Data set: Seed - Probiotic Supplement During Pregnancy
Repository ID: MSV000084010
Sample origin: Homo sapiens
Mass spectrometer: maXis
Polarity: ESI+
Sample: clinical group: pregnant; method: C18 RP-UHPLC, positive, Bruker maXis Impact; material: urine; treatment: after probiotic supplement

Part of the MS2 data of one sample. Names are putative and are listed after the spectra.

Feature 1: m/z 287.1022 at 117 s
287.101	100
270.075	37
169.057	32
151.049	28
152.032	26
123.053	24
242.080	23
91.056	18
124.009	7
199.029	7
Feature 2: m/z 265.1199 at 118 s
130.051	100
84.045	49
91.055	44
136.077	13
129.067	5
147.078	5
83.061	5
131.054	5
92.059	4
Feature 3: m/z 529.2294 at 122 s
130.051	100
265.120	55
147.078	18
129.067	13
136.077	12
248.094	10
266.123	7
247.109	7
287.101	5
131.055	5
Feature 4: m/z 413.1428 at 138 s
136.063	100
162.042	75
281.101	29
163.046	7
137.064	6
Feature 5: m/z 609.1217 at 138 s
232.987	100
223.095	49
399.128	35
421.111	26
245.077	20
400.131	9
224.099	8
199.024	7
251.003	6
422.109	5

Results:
1 (287.1022): [M+Na]+ of C13H16N2O4: Phenylacetylglutamine, NC(=O)CCC(NC(=O)Cc1ccccc1)C(=O)O. Likely class: Carboxylic acids and derivatives. Confidence 0.93.
Peak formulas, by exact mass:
- m/z 287.101 C13H16N2NaO4+ (precursor)
- m/z 270.075 C13H13NNaO4+ (loss of NH3)
- m/z 242.080 C12H13NNaO3+ (loss of CH3NO)
- m/z 152.032 C5H7NNaO3+
- m/z 151.049 C5H8N2NaO2+
- m/z 123.053 C4H8N2NaO+
- m/z 91.056 C7H7+ benzyl/tropylium
Structure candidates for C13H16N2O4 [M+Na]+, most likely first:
- Phenylacetylglutamine, NC(=O)CCC(NC(=O)Cc1ccccc1)C(=O)O: 93%
- something else: 7%
2 (265.1199): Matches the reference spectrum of Phenylacetylglutamine. Formula C13H16N2O4, ion [M+H]+, structure NC(=O)CCC(NC(=O)Cc1ccccc1)C(=O)O. Class: Organic acids and derivatives > Carboxylic acids and derivatives.
Peak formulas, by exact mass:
- m/z 147.078 C5H11N2O3+
- m/z 136.077 C8H10NO+
- m/z 130.051 C5H8NO3+
- m/z 129.067 C5H9N2O2+
- m/z 91.055 C7H7+ benzyl/tropylium
- m/z 84.045 C4H6NO+
- m/z 83.061 C4H7N2+
3 (529.2294): The ion is C26H33N4O8+. Likely class: Carboxylic acids and derivatives. Confidence 1.00.
Peak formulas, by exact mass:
- m/z 287.101 C10H15N4O6+
- m/z 265.120 C13H17N2O4+
- m/z 248.094 C13H14NO4+
- m/z 247.109 C13H15N2O3+
- m/z 147.078 C5H11N2O3+
- m/z 136.077 C8H10NO+
- m/z 130.051 C5H8NO3+
- m/z 129.067 C5H9N2O2+
4 (413.1428): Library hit: N6-Threonylcarbamoyladenosine; C15H20N6O8; [M+H]+; CC(O)C(NC(=O)Nc1ncnc2c1ncn2C1OC(CO)C(O)C1O)C(=O)O. Compound class: Nucleosides, nucleotides, and analogues / Purine nucleosides.
Peak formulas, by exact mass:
- m/z 281.101 C10H13N6O4+
5 (609.1217): Not annotated.
